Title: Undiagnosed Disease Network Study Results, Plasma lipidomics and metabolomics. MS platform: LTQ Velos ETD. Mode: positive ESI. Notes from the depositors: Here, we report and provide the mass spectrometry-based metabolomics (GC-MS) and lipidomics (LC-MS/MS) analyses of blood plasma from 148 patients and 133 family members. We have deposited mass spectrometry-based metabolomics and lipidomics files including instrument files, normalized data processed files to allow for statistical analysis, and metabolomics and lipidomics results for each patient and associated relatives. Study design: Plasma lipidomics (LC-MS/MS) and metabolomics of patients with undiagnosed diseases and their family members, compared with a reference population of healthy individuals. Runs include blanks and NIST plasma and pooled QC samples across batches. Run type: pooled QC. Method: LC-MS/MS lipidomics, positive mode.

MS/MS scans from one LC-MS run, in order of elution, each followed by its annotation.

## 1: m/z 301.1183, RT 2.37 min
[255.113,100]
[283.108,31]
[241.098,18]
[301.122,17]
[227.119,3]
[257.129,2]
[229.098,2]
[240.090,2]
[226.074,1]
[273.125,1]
Composition C16H17N2O4+; not identified further.
Annotated peaks: 301.122 precursor; 283.108 C16H15N2O3+; 255.113 C15H15N2O2+; 241.098 C14H13N2O2+

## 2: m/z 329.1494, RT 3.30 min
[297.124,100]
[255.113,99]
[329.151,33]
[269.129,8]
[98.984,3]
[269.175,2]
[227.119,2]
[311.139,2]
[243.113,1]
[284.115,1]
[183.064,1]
Likely formula C18H20N2O4 ([M+H]+, ion C18H21N2O4+).
Chance of each structure for C18H20N2O4 [M+H]+: C=CC1=C(C)C(=O)NC1=Cc1[nH]c(C=O)c(CCC(=O)OC)c1C: 0.07; CCC1=C2CCc3c([nH]c(C=O)c3CCC(=O)OC)C=C2NC1=O: 0.07; C=CC1=C(C)C(=Cc2[nH]c(C=O)c(CCC(=O)OC)c2C)NC1=O: 0.07; none of these: 0.79
Annotated peaks: 329.151 precursor; 297.124 C17H17N2O3+; 269.129 C16H17N2O2+; 255.113 C15H15N2O2+

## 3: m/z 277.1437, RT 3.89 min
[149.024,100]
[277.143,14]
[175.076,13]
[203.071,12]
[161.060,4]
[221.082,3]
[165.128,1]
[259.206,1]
Likely formula C16H20O4 ([M+H]+, ion C16H21O4+).
Annotated peaks: 277.143 precursor; 203.071 C12H11O3+; 175.076 C11H11O2+; 149.024 C8H5O3+

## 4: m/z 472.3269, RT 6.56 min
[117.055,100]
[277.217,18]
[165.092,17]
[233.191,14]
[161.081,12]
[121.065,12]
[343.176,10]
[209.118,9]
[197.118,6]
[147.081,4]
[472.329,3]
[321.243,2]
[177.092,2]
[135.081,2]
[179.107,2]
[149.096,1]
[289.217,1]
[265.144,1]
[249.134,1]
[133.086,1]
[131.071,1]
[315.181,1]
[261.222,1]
Likely formula C25H42O7 ([M+NH4]+, ion C25H46NO7+).
Chance of each structure for C25H42O7 [M+NH4]+: COC(=O)COCCOCCOCCOCCOc1ccc(C(C)(C)CC(C)(C)C)cc1 (in silico): 0.21; CCCCCCCCc1ccc(OCCOCCOCCOCCOCC(=O)OC)cc1: 0.04; none of these: 0.75
Annotated peaks: 472.329 precursor; 343.176 C17H27O7+; 277.217 C18H29O2+; 233.191 C16H25O+; 209.118 C12H17O3+; 197.118 C11H17O3+; 165.092 C10H13O2+; 161.081 C7H13O4+; 121.065 C8H9O+; 117.055 C5H9O3+

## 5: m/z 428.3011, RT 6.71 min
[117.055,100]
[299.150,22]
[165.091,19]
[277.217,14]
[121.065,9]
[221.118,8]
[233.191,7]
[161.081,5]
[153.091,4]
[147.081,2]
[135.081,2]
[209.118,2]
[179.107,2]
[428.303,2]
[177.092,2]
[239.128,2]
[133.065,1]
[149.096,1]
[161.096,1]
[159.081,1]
Likely formula C23H38O6 ([M+NH4]+, ion C23H42NO6+).
Chance of each structure for C23H38O6 [M+NH4]+: COC(=O)COCCOCCOCCOc1ccc(C(C)(C)CC(C)(C)C)cc1 (in silico): 0.20; CCCCCCCCc1ccc(OCCOCCOCCOCC(=O)OC)cc1: 0.04; none of these: 0.76
Annotated peaks: 428.303 precursor; 299.150 C15H23O6+; 277.217 C18H29O2+; 233.191 C16H25O+; 221.118 C13H17O3+; 165.091 C10H13O2+; 161.081 C7H13O4+; 121.065 C8H9O+; 117.055 C5H9O3+

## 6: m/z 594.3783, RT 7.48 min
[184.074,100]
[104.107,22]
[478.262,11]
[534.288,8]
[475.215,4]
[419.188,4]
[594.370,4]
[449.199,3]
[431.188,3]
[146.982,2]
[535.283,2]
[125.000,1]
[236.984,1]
Composition C29H57NO9P+; not identified further.
Annotated peaks: 184.074 C5H15NO4P+; 104.107 C5H14NO+

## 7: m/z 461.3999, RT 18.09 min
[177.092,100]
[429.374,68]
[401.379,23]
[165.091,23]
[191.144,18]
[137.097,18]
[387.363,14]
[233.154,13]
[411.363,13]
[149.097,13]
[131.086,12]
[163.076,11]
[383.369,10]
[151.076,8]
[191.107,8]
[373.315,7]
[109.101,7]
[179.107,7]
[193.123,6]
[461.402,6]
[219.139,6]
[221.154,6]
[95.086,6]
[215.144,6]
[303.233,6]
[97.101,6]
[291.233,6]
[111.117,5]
Likely formula C30H52O3 ([M+H]+, ion C30H53O3+).
Chance of each structure for C30H52O3 [M+H]+: COC12OC(C)(CCCC(C)CCCC(C)CCCC(C)C)CCC1=C(C)C(=O)C(C)=C2C: 0.23; COCc1c(C)c(C)c(O)c2c1OC(C)(CCCC(C)CCCC(C)CCCC(C)C)CC2: 0.11; COCc1c(C)c2c(c(C)c1O)CCC(C)(CCCC(C)CCCC(C)CCCC(C)C)O2: 0.06; COC1Cc2c(C)c(O)c(C)c(C)c2OC1(C)CCCC(C)CCCC(C)CCCC(C)C: 0.06; COC(C)(CCCC(C)CCCC(C)CCCC(C)C)CCC1=C(C)C(=O)C(C)=C(C)C1=O: 0.06; none of these: 0.48
Annotated peaks: 461.402 precursor; 429.374 C29H49O2+; 411.363 C29H47O+; 401.379 C28H49O+; 387.363 C27H47O+; 383.369 C28H47+; 303.233 C20H31O2+; 291.233 C19H31O2+; 233.154 C15H21O2+; 221.154 C14H21O2+; 219.139 C14H19O2+; 215.144 C15H19O+; 193.123 C12H17O2+; 191.144 C13H19O+; 191.107 C12H15O2+; 179.107 C11H15O2+; 177.092 C11H13O2+; 165.091 C10H13O2+; 163.076 C10H11O2+; 151.076 C9H11O2+; 149.097 C10H13O+; 137.097 C9H13O+; 131.086 C10H11+; 111.117 C8H15+; 109.101 C8H13+; 97.101 C7H13+; 95.086 C7H11+

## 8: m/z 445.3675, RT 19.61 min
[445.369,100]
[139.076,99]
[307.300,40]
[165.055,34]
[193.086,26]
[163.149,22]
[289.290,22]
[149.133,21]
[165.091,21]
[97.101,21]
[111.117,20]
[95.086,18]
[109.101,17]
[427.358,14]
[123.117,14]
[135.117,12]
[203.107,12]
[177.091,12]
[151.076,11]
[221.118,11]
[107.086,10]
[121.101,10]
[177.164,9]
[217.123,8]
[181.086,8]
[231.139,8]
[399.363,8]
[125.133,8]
Composition C29H49O3+; not identified further.
Annotated peaks: 445.369 precursor; 427.358 C29H47O2+; 399.363 C28H47O+; 307.300 C21H39O+; 289.290 C21H37+; 231.139 C15H19O2+; 221.118 C13H17O3+; 217.123 C14H17O2+; 203.107 C13H15O2+; 193.086 C11H13O3+; 181.086 C10H13O3+; 177.164 C13H21+; 177.091 C11H13O2+; 165.091 C10H13O2+; 165.055 C9H9O3+; 163.149 C12H19+; 151.076 C9H11O2+; 149.133 C11H17+; 139.076 C8H11O2+; 135.117 C10H15+; 125.133 C9H17+; 123.117 C9H15+; 121.101 C9H13+; 111.117 C8H15+; 109.101 C8H13+; 107.086 C8H11+; 97.101 C7H13+; 95.086 C7H11+

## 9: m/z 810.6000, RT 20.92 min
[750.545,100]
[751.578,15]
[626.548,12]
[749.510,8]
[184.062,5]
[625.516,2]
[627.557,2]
[M+H]+ of PC 38:4, C46H84NO8P.
Annotated peaks: 750.545 C43H77NO7P+

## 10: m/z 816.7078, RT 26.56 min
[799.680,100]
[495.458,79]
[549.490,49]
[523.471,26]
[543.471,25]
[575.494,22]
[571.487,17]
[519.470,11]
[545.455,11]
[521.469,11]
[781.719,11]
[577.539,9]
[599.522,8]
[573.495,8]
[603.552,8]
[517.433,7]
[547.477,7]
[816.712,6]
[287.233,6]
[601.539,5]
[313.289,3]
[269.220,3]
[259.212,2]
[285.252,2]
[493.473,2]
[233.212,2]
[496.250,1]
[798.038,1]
Composition C51H94NO6+; not identified further.
Annotated peaks: 816.712 precursor; 799.680 C51H91O6+; 601.539 C36H73O6+; 599.522 C36H71O6+; 575.494 C36H65NO4+•; 549.490 C35H65O4+; 545.455 C35H61O4+; 523.471 C33H63O4+; 495.458 C35H59O+

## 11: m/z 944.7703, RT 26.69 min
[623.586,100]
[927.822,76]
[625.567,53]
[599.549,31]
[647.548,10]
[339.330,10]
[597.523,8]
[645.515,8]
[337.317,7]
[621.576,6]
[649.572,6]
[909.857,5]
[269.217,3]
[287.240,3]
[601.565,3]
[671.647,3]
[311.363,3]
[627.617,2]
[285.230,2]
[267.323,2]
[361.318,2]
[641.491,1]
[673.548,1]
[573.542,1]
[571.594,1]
Composition C61H102NO6+; not identified further.
Annotated peaks: 649.572 C48H73+; 597.523 C40H69O3+

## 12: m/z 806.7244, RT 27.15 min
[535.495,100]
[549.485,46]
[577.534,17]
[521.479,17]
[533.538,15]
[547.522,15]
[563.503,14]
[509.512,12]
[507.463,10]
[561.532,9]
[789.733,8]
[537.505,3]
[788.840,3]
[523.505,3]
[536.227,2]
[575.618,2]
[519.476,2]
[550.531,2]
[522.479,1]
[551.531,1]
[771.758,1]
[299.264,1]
Composition C50H96NO6+; not identified further.
Annotated peaks: 563.503 C36H67O4+; 549.485 C35H65O4+

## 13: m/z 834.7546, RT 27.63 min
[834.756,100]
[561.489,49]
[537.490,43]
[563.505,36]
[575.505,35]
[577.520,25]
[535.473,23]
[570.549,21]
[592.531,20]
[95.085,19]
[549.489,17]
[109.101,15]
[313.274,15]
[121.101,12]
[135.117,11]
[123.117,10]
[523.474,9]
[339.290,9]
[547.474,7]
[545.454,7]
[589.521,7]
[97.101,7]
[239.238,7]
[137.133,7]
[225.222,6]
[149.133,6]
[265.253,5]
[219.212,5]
Composition C52H100NO6+; not identified further.
Annotated peaks: 834.756 precursor; 592.531 C37H70NO4+; 589.521 C38H69O4+; 577.520 C37H69O4+; 575.505 C37H67O4+; 570.549 C35H72NO4+; 563.505 C36H67O4+; 561.489 C36H65O4+; 549.489 C35H65O4+; 547.474 C35H63O4+; 537.490 C34H65O4+; 535.473 C34H63O4+; 523.474 C33H63O4+; 339.290 C21H39O3+; 313.274 C19H37O3+; 265.253 C18H33O+; 239.238 C16H31O+; 225.222 C15H29O+; 219.212 C16H27+; 149.133 C11H17+; 137.133 C10H17+; 135.117 C10H15+; 123.117 C9H15+; 121.101 C9H13+; 109.101 C8H13+; 97.101 C7H13+; 95.085 C7H11+

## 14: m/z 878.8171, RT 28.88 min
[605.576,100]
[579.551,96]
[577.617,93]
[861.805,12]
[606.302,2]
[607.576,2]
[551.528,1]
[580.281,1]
Composition C55H108NO6+; not identified further.
